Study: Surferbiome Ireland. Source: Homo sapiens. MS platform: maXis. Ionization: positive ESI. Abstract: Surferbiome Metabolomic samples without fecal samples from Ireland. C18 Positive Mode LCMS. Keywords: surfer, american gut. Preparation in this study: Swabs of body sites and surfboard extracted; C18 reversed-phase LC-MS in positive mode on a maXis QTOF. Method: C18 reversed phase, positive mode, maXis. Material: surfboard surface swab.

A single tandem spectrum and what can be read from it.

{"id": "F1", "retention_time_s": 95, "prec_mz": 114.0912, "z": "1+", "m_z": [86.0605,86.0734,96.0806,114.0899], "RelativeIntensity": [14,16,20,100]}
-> C6H12NO+; most likely C6H11NO as [M+H]+. No structure assigned. Confidence 0.92.
Assigned peaks: 96.0806: C6H10N+; 86.0605: C4H8NO+
